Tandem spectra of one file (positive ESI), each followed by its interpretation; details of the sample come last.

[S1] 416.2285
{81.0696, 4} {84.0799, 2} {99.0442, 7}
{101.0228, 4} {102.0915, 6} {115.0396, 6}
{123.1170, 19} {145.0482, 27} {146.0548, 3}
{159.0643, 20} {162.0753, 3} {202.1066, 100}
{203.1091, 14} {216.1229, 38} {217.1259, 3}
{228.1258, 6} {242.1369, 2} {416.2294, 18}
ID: Ion C20H34NO8+, likely [M+H]+ of C20H33NO8; structure open. (p = 0.93). RT = 2.7 min.
Chance of each structure for C20H33NO8 [M+H]+: COC(=O)CCC(=O)OC1CC(C)(C)N(CCOC(=O)CCC(=O)O)C(C)(C)C1 (in silico), p=0.21; not listed, p=0.79
Annotated peaks: 99.0442: C5H7O2+; 102.0915: C5H12NO+; 123.1170: C9H15+; 145.0482: C6H9O4+; 159.0643: C7H11O4+; 202.1066: C9H16NO4+; 216.1229: C10H18NO4+; 416.2294: C20H34NO8+ (precursor)

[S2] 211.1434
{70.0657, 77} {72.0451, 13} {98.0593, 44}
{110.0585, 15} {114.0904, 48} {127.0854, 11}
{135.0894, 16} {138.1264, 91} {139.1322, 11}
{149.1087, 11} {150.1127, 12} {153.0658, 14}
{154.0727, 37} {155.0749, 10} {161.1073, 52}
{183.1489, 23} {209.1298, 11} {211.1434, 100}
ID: C11H18N2O2, [M+H]+: Cyclo(proline-leucine) or an isomer (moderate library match). CC(C)CC1NC(=O)C2CCCN2C1=O. RT = 2.7 min.
Annotated peaks: 70.0657: C4H8N+; 98.0593: C5H8NO+; 114.0904: C6H12NO+; 127.0854: C6H11N2O+; 138.1264: C9H16N+; 153.0658: C7H9N2O2+; 154.0727: C7H10N2O2+•; 183.1489: C10H19N2O+; 211.1434: C11H19N2O2+ (precursor)

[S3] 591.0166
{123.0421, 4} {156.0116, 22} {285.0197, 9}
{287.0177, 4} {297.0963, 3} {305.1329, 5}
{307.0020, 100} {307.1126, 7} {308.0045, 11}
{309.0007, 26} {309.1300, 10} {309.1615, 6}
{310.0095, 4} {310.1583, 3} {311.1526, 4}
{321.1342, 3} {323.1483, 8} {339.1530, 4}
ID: Ion formula C20H18Cl2N8NaO4S2+; adduct and structure open. (p = 0.97). RT = 2.8 min

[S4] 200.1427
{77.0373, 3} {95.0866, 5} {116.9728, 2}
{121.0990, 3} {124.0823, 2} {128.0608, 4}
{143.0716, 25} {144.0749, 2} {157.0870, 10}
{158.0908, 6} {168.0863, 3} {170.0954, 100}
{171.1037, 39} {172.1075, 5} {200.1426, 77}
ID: Ion C14H18N+, likely [M+H]+ of C14H17N; structure open. (p = 0.97). RT = 3.1 min.
Annotated peaks: 143.0716: C10H9N+•; 170.0954: C12H12N+; 171.1037: C12H13N+•; 200.1426: C14H18N+ (precursor)

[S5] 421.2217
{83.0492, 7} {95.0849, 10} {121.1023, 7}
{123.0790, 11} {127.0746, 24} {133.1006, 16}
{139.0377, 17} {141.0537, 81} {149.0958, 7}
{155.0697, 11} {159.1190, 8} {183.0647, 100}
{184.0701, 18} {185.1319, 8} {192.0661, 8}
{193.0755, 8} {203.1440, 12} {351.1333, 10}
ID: Ion C23H33O7+, likely [M+H]+ of C23H32O7; structure open. (p = 0.78). RT = 3.4 min.
Chance of each structure for C23H32O7 [M+H]+: Norpenicyrone, COc1cc(=O)oc(C(C)(O)C=C(C)C(O)C(C)=CC2(C)OC(C)C3(C)OC23)c1C, p=0.06; COc1cc(=O)oc(C(C)(O)C(O)C(C)=CC(C)=CC2(C)OC(C)C3(C)OC23)c1C, p=0.05; not listed, p=0.89
Annotated peaks: 83.0492: C5H7O+; 95.0849: C7H11+; 123.0790: C8H11O+; 127.0746: C7H11O2+; 133.1006: C10H13+; 139.0377: C7H7O3+; 141.0537: C7H9O3+; 149.0958: C10H13O+; 155.0697: C8H11O3+; 183.0647: C9H11O4+; 185.1319: C14H17+

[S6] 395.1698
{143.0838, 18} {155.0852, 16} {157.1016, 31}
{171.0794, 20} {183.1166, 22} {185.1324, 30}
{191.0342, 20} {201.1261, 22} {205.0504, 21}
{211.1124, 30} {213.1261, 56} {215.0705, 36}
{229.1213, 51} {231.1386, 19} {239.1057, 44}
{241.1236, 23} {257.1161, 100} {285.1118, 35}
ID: Ion C20H27O8+, likely [M+H]+ of C20H26O8; structure open. (p = 0.93). RT = 3.5 min.
Chance of each structure for C20H26O8 [M+H]+: C=C1CC2OC(=O)C(C)C2C(CC(=O)O)(C(=O)OC)C1CCC(C)=CC(=O)O, p=0.12; pseudolaric acid B3, COC(=O)C1=CCC23CCC(C(C)(CCC(=O)O)OC2=O)C3(OC(C)=O)CC1, p=0.11; not listed, p=0.77
Annotated peaks: 155.0852: C12H11+; 157.1016: C12H13+; 171.0794: C12H11O+; 183.1166: C14H15+; 185.1324: C14H17+; 191.0342: C10H7O4+; 201.1261: C14H17O+; 213.1261: C15H17O+; 215.0705: C13H11O3+; 229.1213: C15H17O2+; 257.1161: C16H17O3+; 285.1118: C17H17O4+

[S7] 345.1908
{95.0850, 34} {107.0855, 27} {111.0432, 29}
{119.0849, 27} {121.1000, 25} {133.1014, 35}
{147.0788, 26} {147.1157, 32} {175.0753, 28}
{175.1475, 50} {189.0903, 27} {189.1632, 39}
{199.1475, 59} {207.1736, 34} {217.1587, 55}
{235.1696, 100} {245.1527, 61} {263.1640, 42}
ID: Ion C17H29O7+, likely [M+H]+ of C17H28O7; structure open. (p = 0.98). RT = 3.5 min.
Chance of each structure for C17H28O7 [M+H]+: 3-hydroxytetradec-13-ene-1,3,4-tricarboxylic acid, C=CCCCCCCCCC(C(=O)O)C(O)(CCC(=O)O)C(=O)O, p=0.10; O=C1CCC(C(=O)O)(C(CCCCCCCCCCO)C(=O)O)O1, p=0.06; O=C(O)CCCCCCCCCCC(=O)CC(CC(=O)O)C(=O)O (in silico), p=0.03; not listed, p=0.81
Annotated peaks: 95.0850: C7H11+; 107.0855: C8H11+; 111.0432: C6H7O2+; 119.0849: C9H11+; 121.1000: C9H13+; 133.1014: C10H13+; 147.1157: C11H15+; 175.0753: C11H11O2+; 175.1475: C13H19+; 189.0903: C12H13O2+; 189.1632: C14H21+; 199.1475: C15H19+; 207.1736: C14H23O+; 217.1587: C15H21O+; 235.1696: C15H23O2+; 245.1527: C16H21O2+; 263.1640: C16H23O3+

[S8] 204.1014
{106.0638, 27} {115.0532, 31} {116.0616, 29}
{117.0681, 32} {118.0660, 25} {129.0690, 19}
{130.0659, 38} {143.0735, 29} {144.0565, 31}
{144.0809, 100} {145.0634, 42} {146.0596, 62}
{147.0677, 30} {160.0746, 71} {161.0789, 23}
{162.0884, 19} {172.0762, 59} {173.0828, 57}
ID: Ion formula C12H14NO2+; adduct and structure open. (p = 0.99). RT = 3.5 min.
Annotated peaks: 106.0638: C7H8N+; 115.0532: C9H7+; 116.0616: C9H8+•; 129.0690: C10H9+; 144.0565: C10H8O+•; 144.0809: C10H10N+; 145.0634: C10H9O+; 146.0596: C9H8NO+; 147.0677: C9H9NO+•; 160.0746: C10H10NO+; 173.0828: C11H11NO+•

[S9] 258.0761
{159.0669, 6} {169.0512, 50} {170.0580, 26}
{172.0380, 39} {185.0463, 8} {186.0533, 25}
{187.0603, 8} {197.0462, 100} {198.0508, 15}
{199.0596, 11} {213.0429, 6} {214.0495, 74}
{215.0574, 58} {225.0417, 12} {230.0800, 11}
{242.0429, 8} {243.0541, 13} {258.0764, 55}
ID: Ion C14H12NO4+, likely [M+H]+ of C14H11NO4; structure open. (p = 0.99). RT = 3.6 min.
Annotated peaks: 169.0512: C11H7NO+•; 172.0380: C10H6NO2+; 186.0533: C11H8NO2+; 197.0462: C12H7NO2+•; 214.0495: C12H8NO3+; 215.0574: C12H9NO3+•; 225.0417: C13H7NO3+•; 230.0800: C13H12NO3+; 242.0429: C13H8NO4+; 258.0764: C14H12NO4+ (precursor)

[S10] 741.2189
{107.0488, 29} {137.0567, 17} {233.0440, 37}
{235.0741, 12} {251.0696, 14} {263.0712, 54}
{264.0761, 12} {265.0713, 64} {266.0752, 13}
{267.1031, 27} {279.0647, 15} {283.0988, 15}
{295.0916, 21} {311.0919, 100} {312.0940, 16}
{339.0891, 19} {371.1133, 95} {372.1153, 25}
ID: Ion formula C40H37O14+; adduct and structure open. (p = 0.96). RT = 3.8 min.
Annotated peaks: 107.0488: C7H7O+; 233.0440: C12H9O5+; 235.0741: C16H11O2+; 251.0696: C16H11O3+; 279.0647: C17H11O4+; 311.0919: C18H15O5+; 339.0891: C12H19O11+; 371.1133: C20H19O7+

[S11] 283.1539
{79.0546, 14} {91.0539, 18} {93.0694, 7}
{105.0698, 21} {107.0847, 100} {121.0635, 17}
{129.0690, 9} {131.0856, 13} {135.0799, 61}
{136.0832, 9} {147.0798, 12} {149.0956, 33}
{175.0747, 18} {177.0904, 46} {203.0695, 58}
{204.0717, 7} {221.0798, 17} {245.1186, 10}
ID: Ion C15H23O5+, likely [M+H]+ of C15H22O5; structure open. (p = 0.92). RT = 3.9 min.
Annotated peaks: 79.0546: C6H7+; 91.0539: C7H7+; 93.0694: C7H9+; 105.0698: C8H9+; 107.0847: C8H11+; 121.0635: C8H9O+; 129.0690: C10H9+; 131.0856: C10H11+; 135.0799: C9H11O+; 147.0798: C10H11O+; 149.0956: C10H13O+; 177.0904: C11H13O2+; 203.0695: C12H11O3+; 221.0798: C12H13O4+

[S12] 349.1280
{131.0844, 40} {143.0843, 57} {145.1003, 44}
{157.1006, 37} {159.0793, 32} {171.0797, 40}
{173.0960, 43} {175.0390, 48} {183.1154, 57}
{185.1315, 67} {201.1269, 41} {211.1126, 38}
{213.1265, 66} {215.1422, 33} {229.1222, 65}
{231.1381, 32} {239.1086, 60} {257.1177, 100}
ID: Ion C18H21O7+, likely [M+H]+ of C18H20O7; structure open. (p = 0.94). RT = 3.9 min.
Annotated peaks: 131.0844: C10H11+; 143.0843: C11H11+; 145.1003: C11H13+; 157.1006: C12H13+; 159.0793: C11H11O+; 171.0797: C12H11O+; 173.0960: C12H13O+; 175.0390: C10H7O3+; 183.1154: C14H15+; 185.1315: C14H17+; 201.1269: C14H17O+; 213.1265: C15H17O+; 215.1422: C15H19O+; 229.1222: C15H17O2+; 231.1381: C15H19O2+; 257.1177: C16H17O3+

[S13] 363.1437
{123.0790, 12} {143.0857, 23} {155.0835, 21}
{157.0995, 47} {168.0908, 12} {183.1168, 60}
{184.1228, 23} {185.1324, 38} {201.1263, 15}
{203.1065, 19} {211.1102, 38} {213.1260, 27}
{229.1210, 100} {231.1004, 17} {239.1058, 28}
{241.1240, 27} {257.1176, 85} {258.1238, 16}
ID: Ion formula C19H23O7+; adduct and structure open. (p = 1.00). RT = 3.9 min.
Annotated peaks: 123.0790: C8H11O+; 143.0857: C11H11+; 183.1168: C14H15+; 185.1324: C14H17+; 201.1263: C14H17O+; 203.1065: C13H15O2+; 211.1102: C15H15O+; 213.1260: C15H17O+; 229.1210: C15H17O2+; 231.1004: C14H15O3+; 239.1058: C16H15O2+; 257.1176: C16H17O3+

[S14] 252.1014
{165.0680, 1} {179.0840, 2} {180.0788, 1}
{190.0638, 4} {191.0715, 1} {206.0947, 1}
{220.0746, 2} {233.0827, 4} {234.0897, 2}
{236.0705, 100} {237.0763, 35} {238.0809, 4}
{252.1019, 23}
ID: Ion C16H14NO2+, likely [M+H]+ of C16H13NO2; structure open. (p = 0.98). RT = 4.0 min.
Chance of each structure for C16H13NO2 [M+H]+: 3-O-Methylviridicatin, COc1c(-c2ccccc2)c2ccccc2[nH]c1=O, p=0.45; not listed, p=0.55
Annotated peaks: 236.0705: C15H10NO2+; 252.1019: C16H14NO2+ (precursor)

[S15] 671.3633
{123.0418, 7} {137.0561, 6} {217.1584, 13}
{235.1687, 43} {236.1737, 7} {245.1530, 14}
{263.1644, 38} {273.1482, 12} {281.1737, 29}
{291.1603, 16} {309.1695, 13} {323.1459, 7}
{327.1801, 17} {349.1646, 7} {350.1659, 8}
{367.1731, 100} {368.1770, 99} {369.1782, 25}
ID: Ion formula C34H55O13+; adduct and structure open. Another ion of the same compound would help confirm this. (p = 0.93). RT = 4.1 min.
Annotated peaks: 217.1584: C15H21O+; 235.1687: C15H23O2+; 245.1530: C16H21O2+; 263.1644: C16H23O3+; 273.1482: C17H21O3+; 281.1737: C16H25O4+; 309.1695: C17H25O5+; 323.1459: C17H23O6+; 327.1801: C17H27O6+; 349.1646: C19H25O6+; 367.1731: C19H27O7+; 368.1770: C26H24O2+•

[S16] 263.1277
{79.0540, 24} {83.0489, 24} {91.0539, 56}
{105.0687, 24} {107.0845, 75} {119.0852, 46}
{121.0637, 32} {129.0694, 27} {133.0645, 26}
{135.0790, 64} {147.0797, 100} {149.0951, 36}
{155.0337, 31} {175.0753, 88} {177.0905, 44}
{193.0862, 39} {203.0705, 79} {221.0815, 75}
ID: Ion formula C15H19O4+; adduct and structure open. (p = 1.00). RT = 4.2 min.
Annotated peaks: 79.0540: C6H7+; 83.0489: C5H7O+; 91.0539: C7H7+; 105.0687: C8H9+; 107.0845: C8H11+; 119.0852: C9H11+; 121.0637: C8H9O+; 129.0694: C10H9+; 133.0645: C9H9O+; 135.0790: C9H11O+; 147.0797: C10H11O+; 149.0951: C10H13O+; 155.0337: C7H7O4+; 175.0753: C11H11O2+; 177.0905: C11H13O2+; 193.0862: C11H13O3+; 203.0705: C12H11O3+

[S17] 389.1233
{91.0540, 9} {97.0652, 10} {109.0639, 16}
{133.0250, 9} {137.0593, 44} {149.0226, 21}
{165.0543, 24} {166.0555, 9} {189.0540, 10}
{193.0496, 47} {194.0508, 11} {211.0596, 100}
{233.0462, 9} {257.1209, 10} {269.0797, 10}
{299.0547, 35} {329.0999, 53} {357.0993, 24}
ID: Formula C20H20O8, ion [M+H]+. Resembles 3-O-methylfunicone (CC=Cc1occ(C(=O)c2c(OC)cc(OC)cc2C(=O)OC)c(=O)c1OC) but not peak for peak; possibly an isomer. RT = 4.2 min.
Annotated peaks: 91.0540: C7H7+; 97.0652: C6H9O+; 109.0639: C7H9O+; 165.0543: C9H9O3+; 193.0496: C10H9O4+; 211.0596: C10H11O5+; 269.0797: C16H13O4+; 299.0547: C16H11O6+; 329.0999: C18H17O6+

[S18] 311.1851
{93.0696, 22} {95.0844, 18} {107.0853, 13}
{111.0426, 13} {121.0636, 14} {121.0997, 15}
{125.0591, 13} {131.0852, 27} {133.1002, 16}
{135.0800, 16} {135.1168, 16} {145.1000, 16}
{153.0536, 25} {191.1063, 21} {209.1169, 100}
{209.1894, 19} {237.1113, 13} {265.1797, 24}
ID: Ion formula C17H27O5+; adduct and structure open. (p = 0.96). RT = 4.3 min.
Annotated peaks: 93.0696: C7H9+; 95.0844: C7H11+; 107.0853: C8H11+; 121.0636: C8H9O+; 125.0591: C7H9O2+; 131.0852: C10H11+; 133.1002: C10H13+; 135.0800: C9H11O+; 135.1168: C10H15+; 145.1000: C11H13+; 153.0536: C8H9O3+; 191.1063: C12H15O2+; 209.1169: C12H17O3+; 209.1894: C14H25O+; 237.1113: C13H17O4+; 265.1797: C16H25O3+

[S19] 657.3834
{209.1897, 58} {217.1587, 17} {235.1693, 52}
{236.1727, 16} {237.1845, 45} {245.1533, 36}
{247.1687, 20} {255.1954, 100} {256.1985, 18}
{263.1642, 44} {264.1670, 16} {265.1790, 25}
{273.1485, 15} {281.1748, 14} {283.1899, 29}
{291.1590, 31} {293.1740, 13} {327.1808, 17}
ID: Ion formula C34H57O12+; adduct and structure open. (p = 0.95). RT = 4.3 min.
Chance of each structure for C17H28O6 [2M+H]+: CCCCCCCCCCC(C(=O)O)C1(C(=O)O)CCC(=O)O1, p=0.30; 2,16-dioxoheptadecanedioic acid, O=C(O)C(=O)CCCCCCCCCCCCCC(=O)C(=O)O, p=0.05; not listed, p=0.65
Annotated peaks: 209.1897: C14H25O+; 217.1587: C15H21O+; 235.1693: C15H23O2+; 237.1845: C15H25O2+; 245.1533: C16H21O2+; 247.1687: C16H23O2+; 255.1954: C15H27O3+; 263.1642: C16H23O3+; 265.1790: C16H25O3+; 273.1485: C17H21O3+; 281.1748: C16H25O4+; 283.1899: C16H27O4+; 291.1590: C17H23O4+; 293.1740: C17H25O4+; 327.1808: C17H27O6+

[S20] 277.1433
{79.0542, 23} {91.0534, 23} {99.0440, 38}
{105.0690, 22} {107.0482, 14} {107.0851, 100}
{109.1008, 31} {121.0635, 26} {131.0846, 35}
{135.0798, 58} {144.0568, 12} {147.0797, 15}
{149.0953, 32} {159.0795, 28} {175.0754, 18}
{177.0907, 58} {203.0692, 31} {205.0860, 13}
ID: Ion formula C16H21O4+; adduct and structure open. (p = 1.00). RT = 4.4 min.
Annotated peaks: 79.0542: C6H7+; 91.0534: C7H7+; 99.0440: C5H7O2+; 105.0690: C8H9+; 107.0482: C7H7O+; 107.0851: C8H11+; 109.1008: C8H13+; 121.0635: C8H9O+; 131.0846: C10H11+; 135.0798: C9H11O+; 144.0568: C10H8O+•; 147.0797: C10H11O+; 149.0953: C10H13O+; 159.0795: C11H11O+; 175.0754: C11H11O2+; 177.0907: C11H13O2+; 203.0692: C12H11O3+; 205.0860: C12H13O3+

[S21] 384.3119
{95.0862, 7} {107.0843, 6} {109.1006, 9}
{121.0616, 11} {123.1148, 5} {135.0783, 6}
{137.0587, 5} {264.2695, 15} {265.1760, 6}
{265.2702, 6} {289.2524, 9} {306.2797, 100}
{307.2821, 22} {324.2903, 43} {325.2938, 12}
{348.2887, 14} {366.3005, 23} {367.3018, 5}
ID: Ion formula C22H42NO4+; adduct and structure open. (p = 1.00). RT = 4.5 min.
Annotated peaks: 107.0843: C8H11+; 109.1006: C8H13+; 289.2524: C20H33O+; 306.2797: C20H36NO+; 324.2903: C20H38NO2+; 348.2887: C22H38NO2+; 366.3005: C22H40NO3+

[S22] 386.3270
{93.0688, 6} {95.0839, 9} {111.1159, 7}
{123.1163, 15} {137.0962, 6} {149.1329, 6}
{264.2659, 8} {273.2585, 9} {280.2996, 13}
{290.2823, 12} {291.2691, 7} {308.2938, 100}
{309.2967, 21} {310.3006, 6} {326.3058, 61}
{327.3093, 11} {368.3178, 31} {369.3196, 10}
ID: Ion formula C22H44NO4+; adduct and structure open. (p = 1.00). RT = 4.9 min.
Annotated peaks: 93.0688: C7H9+; 111.1159: C8H15+; 123.1163: C9H15+; 137.0962: C9H13O+; 149.1329: C11H17+; 280.2996: C19H38N+; 290.2823: C20H36N+; 308.2938: C20H38NO+; 326.3058: C20H40NO2+

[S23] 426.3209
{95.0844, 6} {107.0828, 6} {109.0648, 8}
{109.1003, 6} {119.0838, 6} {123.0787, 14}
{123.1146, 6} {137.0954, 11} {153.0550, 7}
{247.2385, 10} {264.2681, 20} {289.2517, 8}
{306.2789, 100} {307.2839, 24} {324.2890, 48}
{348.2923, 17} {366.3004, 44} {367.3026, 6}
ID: Ion C24H44NO5+, likely [M+H]+ of C24H43NO5; structure open. (p = 0.95). RT = 4.9 min.
Chance of each structure for C24H43NO5 [M+H]+: N,O,O-Triacetylsphingosine, CCCCCCCCCCCCCC=CC(OC(C)=O)C(COC(C)=O)NC(C)=O, p=0.44; (3-acetyl-4-amino-5-hydroxy-2-oxoicos-6-en-3-yl) acetate, CCCCCCCCCCCCCC=CC(O)C(N)C(OC(C)=O)(C(C)=O)C(C)=O, p=0.04; not listed, p=0.52
Annotated peaks: 95.0844: C7H11+; 109.0648: C7H9O+; 109.1003: C8H13+; 137.0954: C9H13O+; 153.0550: C8H9O3+; 264.2681: C18H34N+; 289.2517: C20H33O+; 306.2789: C20H36NO+; 324.2890: C20H38NO2+; 366.3004: C22H40NO3+

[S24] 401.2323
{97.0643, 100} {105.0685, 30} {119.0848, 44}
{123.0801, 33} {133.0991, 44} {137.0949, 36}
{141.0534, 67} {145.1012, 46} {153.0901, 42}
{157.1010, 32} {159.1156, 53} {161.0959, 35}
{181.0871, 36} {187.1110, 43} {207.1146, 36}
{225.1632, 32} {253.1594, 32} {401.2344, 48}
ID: Ion C24H33O5+, likely [M+H]+ of C24H32O5; structure open. (p = 0.92). RT = 5.1 min.
Chance of each structure for C24H32O5 [M+H]+: Deoxyverrucosidin, COc1c(C)c(C(C)=CC(C)=CC(C)=CC2(C)OC(C)C3(C)OC23)oc(=O)c1C, p=0.40; not listed, p=0.60
Annotated peaks: 97.0643: C6H9O+; 105.0685: C8H9+; 119.0848: C9H11+; 123.0801: C8H11O+; 137.0949: C9H13O+; 141.0534: C7H9O3+; 145.1012: C11H13+; 153.0901: C9H13O2+; 157.1010: C12H13+; 159.1156: C12H15+; 161.0959: C11H13O+; 187.1110: C13H15O+; 225.1632: C17H21+; 401.2344: C24H33O5+ (precursor)

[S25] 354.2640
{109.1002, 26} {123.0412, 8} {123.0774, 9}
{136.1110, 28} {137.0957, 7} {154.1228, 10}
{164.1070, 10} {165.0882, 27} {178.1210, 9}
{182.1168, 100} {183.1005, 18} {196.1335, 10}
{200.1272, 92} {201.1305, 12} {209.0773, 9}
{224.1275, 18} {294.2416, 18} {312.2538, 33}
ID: Ion formula C20H36NO4+; adduct and structure open. (p = 1.00). RT = 5.1 min.
Annotated peaks: 109.1002: C8H13+; 136.1110: C9H14N+; 137.0957: C9H13O+; 154.1228: C9H16NO+; 164.1070: C10H14NO+; 178.1210: C11H16NO+; 182.1168: C10H16NO2+; 183.1005: C10H15O3+; 196.1335: C11H18NO2+; 200.1272: C10H18NO3+; 224.1275: C12H18NO3+; 294.2416: C18H32NO2+; 312.2538: C18H34NO3+

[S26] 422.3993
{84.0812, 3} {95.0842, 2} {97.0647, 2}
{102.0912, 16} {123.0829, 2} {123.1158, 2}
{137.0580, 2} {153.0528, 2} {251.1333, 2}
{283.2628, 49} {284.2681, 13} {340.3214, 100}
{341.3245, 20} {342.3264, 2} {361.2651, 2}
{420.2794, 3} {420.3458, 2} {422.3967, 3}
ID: Ion formula C27H52NO2+; adduct and structure open. (p = 0.96). RT = 5.5 min.
Annotated peaks: 102.0912: C5H12NO+; 283.2628: C18H35O2+; 340.3214: C21H42NO2+; 422.3967: C27H52NO2+ (precursor)

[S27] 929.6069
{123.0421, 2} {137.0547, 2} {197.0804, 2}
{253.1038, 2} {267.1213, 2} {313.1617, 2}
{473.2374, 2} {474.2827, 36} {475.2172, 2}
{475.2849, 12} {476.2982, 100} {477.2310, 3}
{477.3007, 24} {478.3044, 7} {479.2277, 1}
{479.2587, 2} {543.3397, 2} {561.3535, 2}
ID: No confident match or formula. RT = 5.9 min

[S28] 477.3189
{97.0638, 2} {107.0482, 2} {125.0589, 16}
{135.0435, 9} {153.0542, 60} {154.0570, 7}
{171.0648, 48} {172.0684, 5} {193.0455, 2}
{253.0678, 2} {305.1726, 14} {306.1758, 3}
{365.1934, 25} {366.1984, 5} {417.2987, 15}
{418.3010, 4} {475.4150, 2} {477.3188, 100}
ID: Ion C26H46NaO6+, likely [M+Na]+ of C26H46O6; structure open. (p = 0.90). RT = 6.7 min.
Chance of each structure for C26H46O6 [M+Na]+: CCCCC(CC)COC(=O)C1CCC(OC(C)=O)CC1C(=O)OCC(CC)CCCC (in silico), p=0.06; CCCCC(CC)COC(=O)C1CC(OC(C)=O)CC(C(=O)OCC(CC)CCCC)C1 (in silico), p=0.04; not listed, p=0.90
Annotated peaks: 125.0589: C7H9O2+; 135.0435: C8H7O2+; 153.0542: C8H9O3+; 171.0648: C8H11O4+; 305.1726: C16H26NaO4+; 365.1934: C18H30NaO6+; 417.2987: C26H41O4+; 477.3188: C26H46NaO6+ (precursor)

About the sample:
Mass spectrometer: impact HD
Preparation in this study: Fungi grown on Cheerios-based solid medium, extracted, and analysed by LC-MS/MS on a Bruker impact HD QTOF.
Run type: medium control
Medium: Cheerios-based medium
Material: fungal culture extract
Title: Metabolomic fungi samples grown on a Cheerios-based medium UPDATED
Tags: Metabolomic, fungi, Microbes, Cheerios
